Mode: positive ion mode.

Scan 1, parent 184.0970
# above 50% of base peak
184.097 [C9H14NO3+ (precursor)]
# 10-50%
125.060 [C7H9O2+], 139.075 [C8H11O2+], 167.070 [C9H11O3+]
# below 10%
72.081 [C4H10N+], 81.070 [C6H9+], 83.049, 93.070 [C7H9+], 97.065 [C6H9O+], 111.081 [C7H11O+], 121.065 [C8H9O+], 121.101, 124.076 [C7H10NO+], 125.024 [C6H5O3+], 126.063, 140.079, 142.050 [C6H8NO3+], 142.086 [C7H12NO2+], 157.086 [C8H13O3+], 166.086 [C9H12NO2+], 167.106, 168.074
Identity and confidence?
C9H14NO3+; most likely C9H13NO3 as [M+H]+. No structure assigned. Estimated probability 0.93. tR 357 s.
Candidates for C9H13NO3 [M+H]+, with the chance of each: 3-Aipta, CC(=O)C1=C(O)C(C(C)C)NC1=O: 0.15; other: 0.85

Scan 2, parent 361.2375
# above 50% of base peak
95.049 [C6H7O+], 109.101 [C8H13+], 123.044 [C7H7O2+], 155.070 [C8H11O3+], 187.148 [C14H19+], 189.164 [C14H21+], 343.227 [C22H31O3+]
# 10-50%
67.054 [C5H7+], 69.070 [C5H9+], 81.070 [C6H9+], 93.070 [C7H9+], 95.086 [C7H11+], 105.070 [C8H9+], 107.086 [C8H11+], 119.086 [C9H11+], 121.101 [C9H13+], 125.060 [C7H9O2+], 133.101 [C10H13+], 145.101 [C11H13+], 147.117 [C11H15+], 157.101 [C12H13+], 159.117 [C12H15+], 171.117 [C13H15+], 183.117 [C14H15+], 199.148 [C15H19+], 201.164 [C15H21+], 203.107 [C13H15O2+], 235.132, 265.195 [C20H25+], 283.206 [C20H27O+], 293.190 [C21H25O+], 301.217, 311.200 [C21H27O2+], 325.216 [C22H29O2+], 329.211 [C21H29O3+], 361.243
Identity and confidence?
Composition C22H33O4+; not identified further. Class: Prenol lipids. Estimated probability 1.00. tR 358 s.

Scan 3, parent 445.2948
# above 50% of base peak
409.273 [C27H37O3+]
# 10-50%
313.216 [C21H29O2+], 390.071, 391.263 [C27H35O2+], 410.277, 427.284 [C27H39O4+], 445.295 [C27H41O5+ (precursor)]
# below 10%
109.065, 121.065, 123.080, 133.101, 219.174 [C15H23O+], 295.206 [C21H27O+], 314.219, 341.211 [C22H29O3+], 428.287
Which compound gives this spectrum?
Composition C27H41O5+; not identified further. Estimated probability 1.00. tR 360 s.

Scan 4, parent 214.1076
# above 50% of base peak
172.097 [C8H14NO3+]
# 10-50%
57.070 [C4H9+], 214.108 [C10H16NO4+ (precursor)]
# below 10%
85.065 [C5H9O+], 86.096 [C5H12N+], 140.034, 173.100, 196.097 [C10H14NO3+]
Identity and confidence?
Composition C10H16NO4+; not identified further. Estimated probability 1.00. tR 360 s.

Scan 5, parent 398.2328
# above 50% of base peak
152.034 [C7H6NO3+], 188.055, 229.195 [C17H25+], 398.232 [C24H32NO4+ (precursor)]
# 10-50%
68.997 [C3HO2+], 81.070 [C6H9+], 84.044 [C4H6NO+], 95.086 [C7H11+], 102.055 [C4H8NO2+], 105.070 [C8H9+], 107.086 [C8H11+], 119.086 [C9H11+], 121.101 [C9H13+], 138.055 [C7H8NO2+], 145.101 [C11H13+], 159.117 [C12H15+], 161.132 [C12H17+], 166.086 [C9H12NO2+], 170.045 [C7H8NO4+], 173.133 [C13H17+], 187.148 [C14H19+], 190.086 [C11H12NO2+], 199.148 [C15H19+], 201.164 [C15H21+], 210.113 [C11H16NO3+], 213.164 [C16H21+], 225.164 [C17H21+], 227.180 [C17H23+], 230.199, 237.164 [C18H21+], 255.175 [C18H23O+], 336.196 [C22H26NO2+], 354.206 [C22H28NO3+], 370.238 [C23H32NO3+], 380.222 [C24H30NO3+]
# below 10%
56.050 [C3H6N+]
Which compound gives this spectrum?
C24H32NO4+; most likely C24H31NO4 as [M+H]+. No structure assigned. Class: Pyrrolines. Estimated probability 0.90. tR 363 s.
Candidates for C24H31NO4 [M+H]+, with the chance of each: Altercrasin E, CC=CC1C=C2C=CC3CC(C)CCC3C2(C)C(=O)C12C(=O)NC(C(C)O)C2=O: 0.15; CC=CC=CC1C=CC2CC(C)C=CC2C1(C)C(O)=C1C(=O)NC(C(C)O)C1=O (in silico): 0.10; other: 0.75

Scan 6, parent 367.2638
# above 50% of base peak
367.263 [C25H35O2+ (precursor)]
# 10-50%
201.164 [C15H21+], 319.242 [C24H31+]
# below 10%
81.070 [C6H9+], 93.070 [C7H9+], 95.086 [C7H11+], 105.070 [C8H9+], 107.086 [C8H11+], 109.101 [C8H13+], 119.086 [C9H11+], 121.101 [C9H13+], 133.101 [C10H13+], 135.117 [C10H15+], 145.101 [C11H13+], 147.117 [C11H15+], 157.101 [C12H13+], 159.117 [C12H15+], 161.133 [C12H17+], 163.148 [C12H19+], 171.117 [C13H15+], 173.133 [C13H17+], 183.117 [C14H15+], 185.132 [C14H17+], 197.133 [C15H17+], 198.113, 199.115, 199.148 [C15H19+], 213.128 [C15H17O+], 231.138 [C15H19O2+], 291.211 [C22H27+], 320.245, 321.257 [C24H33+], 326.145, 337.252 [C24H33O+], 339.268 [C24H35O+], 349.253 [C25H33O+]
Annotation?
Composition C25H35O2+; not identified further. Estimated probability 0.99. tR 363 s.

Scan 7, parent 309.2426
# above 50% of base peak
67.054 [C5H7+], 81.070 [C6H9+], 93.070 [C7H9+], 95.086 [C7H11+], 105.070 [C8H9+], 107.086 [C8H11+], 119.086 [C9H11+], 121.101 [C9H13+], 133.101 [C10H13+], 147.117 [C11H15+], 217.195 [C16H25+], 230.982, 259.206 [C18H27O+]
# 10-50%
69.070 [C5H9+], 79.054 [C6H7+], 83.086 [C6H11+], 91.054 [C7H7+], 109.101 [C8H13+], 123.117 [C9H15+], 131.086 [C10H11+], 135.081 [C9H11O+], 135.117 [C10H15+], 145.101 [C11H13+], 147.080 [C10H11O+], 149.132 [C11H17+], 157.101 [C12H13+], 161.096 [C11H13O+], 161.132 [C12H17+], 163.148 [C12H19+], 171.117, 175.112, 175.148 [C13H19+], 212.972, 226.951, 241.195 [C18H25+], 291.231 [C19H31O2+]
What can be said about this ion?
Composition C19H33O3+; not identified further. Estimated probability 1.00. tR 364 s.

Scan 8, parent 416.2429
# above 50% of base peak
119.086 [C9H11+]
# 10-50%
102.055 [C4H8NO2+], 120.066 [C4H10NO3+], 120.089, 152.034 [C7H6NO3+], 173.132 [C13H17+], 188.055 [C7H10NO5+], 229.195 [C17H25+], 271.206 [C19H27O+], 370.237 [C23H32NO3+], 398.231, 416.242 [C24H34NO5+ (precursor)]
# below 10%
58.065 [C3H8N+], 74.060 [C3H8NO+], 81.070 [C6H9+], 84.044 [C4H6NO+], 105.070 [C8H9+], 133.065 [C9H9O+], 135.044 [C8H7O2+], 157.101 [C12H13+], 159.117 [C12H15+], 161.133 [C12H17+], 170.045 [C7H8NO4+], 171.117 [C13H15+], 199.148 [C15H19+], 201.164 [C15H21+], 210.113 [C11H16NO3+], 211.148 [C16H19+], 213.164 [C16H21+], 227.179 [C17H23+], 251.179 [C19H23+], 253.195 [C19H25+], 269.190 [C19H25O+], 279.174 [C20H23O+], 297.185 [C20H25O2+], 343.177
Identity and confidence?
C24H34NO5+; most likely C24H33NO5 as [M+H]+. No structure assigned. Estimated probability 0.90. tR 365 s.

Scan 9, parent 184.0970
# above 50% of base peak
184.097 [C9H14NO3+ (precursor)]
# 10-50%
125.060 [C7H9O2+], 139.075 [C8H11O2+], 166.086 [C9H12NO2+], 167.070 [C9H11O3+]
# below 10%
72.081 [C4H10N+], 81.070 [C6H9+], 83.049 [C5H7O+], 93.070 [C7H9+], 97.065 [C6H9O+], 111.081 [C7H11O+], 121.065 [C8H9O+], 121.101, 124.076 [C7H10NO+], 125.024, 126.063, 140.079, 142.050 [C6H8NO3+], 142.086 [C7H12NO2+], 157.086 [C8H13O3+], 167.107, 168.074
Annotation?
C9H14NO3+; most likely C9H13NO3 as [M+H]+. No structure assigned. Estimated probability 0.93. tR 368 s.
Candidates for C9H13NO3 [M+H]+, with the chance of each: 3-Aipta, CC(=O)C1=C(O)C(C(C)C)NC1=O: 0.15; other: 0.85

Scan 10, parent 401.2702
# above 50% of base peak
81.070 [C6H9+], 93.070 [C7H9+], 95.086 [C7H11+], 105.070 [C8H9+], 107.086 [C8H11+], 109.101 [C8H13+], 119.086 [C9H11+], 121.101 [C9H13+], 133.101 [C10H13+], 145.101 [C11H13+], 159.117 [C12H15+], 201.164 [C15H21+], 401.269 [C25H37O4+ (precursor)]
# 10-50%
60.045, 67.054 [C5H7+], 84.044, 123.081 [C8H11O+], 123.117 [C9H15+], 131.086 [C10H11+], 135.117 [C10H15+], 146.081, 147.117 [C11H15+], 151.075 [C9H11O2+], 152.071, 157.101 [C12H13+], 161.133 [C12H17+], 163.148 [C12H19+], 171.117 [C13H15+], 173.133 [C13H17+], 188.056, 196.097, 197.045, 199.148 [C15H19+], 202.167, 365.248 [C25H33O2+], 383.259 [C25H35O3+]
What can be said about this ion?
Composition C25H37O4+; not identified further. Estimated probability 1.00. tR 368 s.

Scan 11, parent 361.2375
# above 50% of base peak
95.049 [C6H7O+], 109.101 [C8H13+], 123.044 [C7H7O2+], 189.164 [C14H21+], 311.201 [C21H27O2+], 343.227 [C22H31O3+]
# 10-50%
67.054 [C5H7+], 69.070 [C5H9+], 81.070 [C6H9+], 93.070 [C7H9+], 95.086 [C7H11+], 105.070 [C8H9+], 107.086 [C8H11+], 119.086 [C9H11+], 121.101 [C9H13+], 125.060 [C7H9O2+], 133.101 [C10H13+], 135.117 [C10H15+], 145.101 [C11H13+], 147.117 [C11H15+], 152.071, 155.070 [C8H11O3+], 159.117 [C12H15+], 163.148 [C12H19+], 170.081, 187.148 [C14H19+], 201.128 [C14H17O+], 201.164 [C15H21+], 231.175 [C16H23O+], 235.133 [C14H19O3+], 283.206 [C20H27O+], 293.190 [C21H25O+], 301.216 [C20H29O2+], 325.216 [C22H29O2+], 329.211 [C21H29O3+], 361.236 [C22H33O4+ (precursor)]
Annotation?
Composition C22H33O4+; not identified further. Class: Prenol lipids. Estimated probability 1.00. tR 368 s.

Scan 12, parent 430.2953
# above 50% of base peak
214.107 [C10H16NO4+], 412.286 [C26H38NO3+]
# 10-50%
85.065, 113.060, 119.086 [C9H11+], 144.066, 161.133 [C12H17+], 170.118 [C9H16NO2+], 182.118 [C10H16NO2+], 253.195, 269.190, 340.227 [C22H30NO2+], 358.238 [C22H32NO3+], 394.275 [C26H36NO2+], 411.290, 413.293
# below 10%
95.086 [C7H11+], 100.039, 105.070 [C8H9+], 107.086 [C8H11+], 133.101, 145.101 [C11H13+], 163.148 [C12H19+], 196.097 [C10H14NO3+], 196.133 [C11H18NO2+], 213.164 [C16H21+], 215.111, 215.179 [C16H23+], 225.164 [C17H21+], 231.174 [C16H23O+], 270.193, 271.206, 289.177, 316.227 [C20H30NO2+], 393.279, 430.300 [C26H40NO4+ (precursor)]
Identity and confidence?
Level 3: C26H39NO4 | [M+H]+ | CCC(C)c1c(O)c(C(=O)C2C3C(C)CC(C)CC3C=CC2C2(C)OC2C)c(O)n1C or isomer. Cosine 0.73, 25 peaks. tR 369 s.

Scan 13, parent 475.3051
# above 50% of base peak
69.070 [C5H9+], 378.050, 420.098, 434.113
# 10-50%
57.070 [C4H9+], 71.086 [C5H11+], 81.070 [C6H9+], 83.086 [C6H11+], 93.070 [C7H9+], 95.086 [C7H11+], 105.070 [C8H9+], 107.086 [C8H11+], 109.101 [C8H13+], 119.086 [C9H11+], 121.101 [C9H13+], 123.117 [C9H15+], 125.133 [C9H17+], 133.101 [C10H13+], 135.117 [C10H15+], 139.039 [C7H7O3+], 145.101 [C11H13+], 147.117 [C11H15+], 149.132 [C11H17+], 159.117 [C12H15+], 161.132 [C12H17+], 185.096 [C13H13O+], 195.065 [C10H11O4+], 203.107 [C13H15O2+], 241.123 [C16H17O2+], 243.211 [C18H27+], 315.159 [C19H23O4+], 327.232 [C22H31O2+], 379.054, 439.284 [C28H39O4+], 457.295 [C28H41O5+], 475.306 [C28H43O6+ (precursor)]
What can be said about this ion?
Composition C28H43O6+; not identified further. Estimated probability 0.96. tR 371 s.

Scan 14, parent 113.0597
# above 50% of base peak
69.034 [C4H5O+], 113.060 [C6H9O2+ (precursor)]
# below 10%
67.054 [C5H7+], 68.050, 69.070 [C5H9+], 70.029, 70.065, 79.054, 96.008, 96.081
Which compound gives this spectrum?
Composition C6H9O2+; not identified further. May be an in-source fragment. Estimated probability 1.00. tR 373 s.

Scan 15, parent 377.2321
# above 50% of base peak
123.044 [C7H7O2+], 377.232 [C22H33O5+ (precursor)]
# 10-50%
81.070 [C6H9+], 95.049 [C6H7O+], 95.086 [C7H11+], 107.086 [C8H11+], 109.101 [C8H13+], 119.086 [C9H11+], 141.055 [C7H9O3+], 147.117 [C11H15+], 187.148 [C14H19+], 201.091 [C13H13O2+], 203.107 [C13H15O2+], 203.143 [C14H19O+], 205.159 [C14H21O+], 211.112, 221.117 [C13H17O3+], 237.185 [C15H25O2+], 281.190 [C20H25O+], 299.201 [C20H27O2+], 309.185 [C21H25O2+], 327.196 [C21H27O3+], 341.211 [C22H29O3+], 345.206 [C21H29O4+], 359.222 [C22H31O4+]
# below 10%
93.070 [C7H9+], 133.101 [C10H13+], 145.101 [C11H13+], 149.133 [C11H17+], 177.088, 177.164 [C13H21+], 185.096 [C13H13O+], 207.099, 235.169 [C15H23O2+], 249.185 [C16H25O2+], 317.210 [C20H29O3+]
Annotation?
Composition C22H33O5+; not identified further. Class: Prenol lipids. Estimated probability 1.00. tR 374 s.

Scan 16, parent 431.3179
# above 50% of base peak
271.206 [C19H27O+]
# 10-50%
121.101 [C9H13+], 157.101 [C12H13+], 214.107, 253.195 [C19H25+], 272.209, 412.285, 413.305 [C27H41O3+], 431.315 [C27H43O4+ (precursor)]
# below 10%
85.065 [C5H9O+], 95.086 [C7H11+], 97.065, 102.055, 107.086 [C8H11+], 109.101 [C8H13+], 113.060 [C6H9O2+], 119.086 [C9H11+], 133.101 [C10H13+], 145.101 [C11H13+], 147.117 [C11H15+], 159.117 [C12H15+], 161.133 [C12H17+], 170.118, 171.117 [C13H15+], 173.132, 175.112 [C12H15O+], 182.118, 197.133, 215.111, 254.199, 277.158, 287.201, 295.169, 355.262 [C24H35O2+], 414.228, 414.308
Best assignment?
C27H43O4+; most likely C27H42O4 as [M+H]+. No structure assigned. Class: Steroids and steroid derivatives. Estimated probability 0.98. tR 376 s.

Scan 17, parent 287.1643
# above 50% of base peak
113.060 [C6H9O2+], 165.055 [C9H9O3+], 287.165 [C18H23O3+ (precursor)]
# 10-50%
232.109 [C14H16O3+•]
# below 10%
69.034 [C4H5O+], 69.070, 81.070 [C6H9+], 83.049, 93.070 [C7H9+], 95.086, 105.034 [C7H5O+], 105.070 [C8H9+], 107.086, 109.101, 114.063, 133.101 [C10H13+], 135.117 [C10H15+], 139.039 [C7H7O3+], 141.055, 145.101 [C11H13+], 157.101, 166.059, 171.080, 191.070 [C11H11O3+], 193.086 [C11H13O3+], 205.086 [C12H13O3+], 209.133 [C16H17+], 219.101, 227.143, 231.102 [C14H15O3+], 233.117 [C14H17O3+], 255.138 [C17H19O2+], 255.175
Best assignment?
Composition C18H23O3+; not identified further. Estimated probability 0.99. tR 377 s.

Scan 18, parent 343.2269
# above 50% of base peak
109.101 [C8H13+]
# 10-50%
67.054 [C5H7+], 95.049 [C6H7O+], 123.044 [C7H7O2+], 145.101 [C11H13+], 147.117 [C11H15+], 155.070 [C8H11O3+], 187.148 [C14H19+], 189.164 [C14H21+], 293.190 [C21H25O+], 311.200 [C21H27O2+], 343.227 [C22H31O3+ (precursor)]
# below 10%
81.070 [C6H9+], 95.086 [C7H11+], 105.070 [C8H9+], 107.086 [C8H11+], 110.105, 119.086 [C9H11+], 125.060 [C7H9O2+], 133.101 [C10H13+], 157.101 [C12H13+], 159.117 [C12H15+], 183.117 [C14H15+], 188.156, 199.148 [C15H19+], 201.128 [C14H17O+], 201.164 [C15H21+], 211.112 [C15H15O+], 227.143 [C16H19O+], 229.122 [C15H17O2+], 235.132 [C14H19O3+], 255.138 [C17H19O2+], 261.149 [C16H21O3+], 283.206 [C20H27O+], 287.164 [C18H23O3+], 325.216 [C22H29O2+]
Annotation?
Composition C22H31O3+; not identified further. Class: Prenol lipids. Estimated probability 1.00. tR 378 s.

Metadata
Sample origin: Alternaria
Instrument: Q Exactive
Study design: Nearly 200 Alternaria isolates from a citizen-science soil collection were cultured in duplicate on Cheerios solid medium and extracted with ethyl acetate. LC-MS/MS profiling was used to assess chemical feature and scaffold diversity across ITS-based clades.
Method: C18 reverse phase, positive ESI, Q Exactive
Extract: ethyl acetate
Material: fungal culture extract
Time: 3 weeks
Project: Chemical and Genetic Fungal Diversity
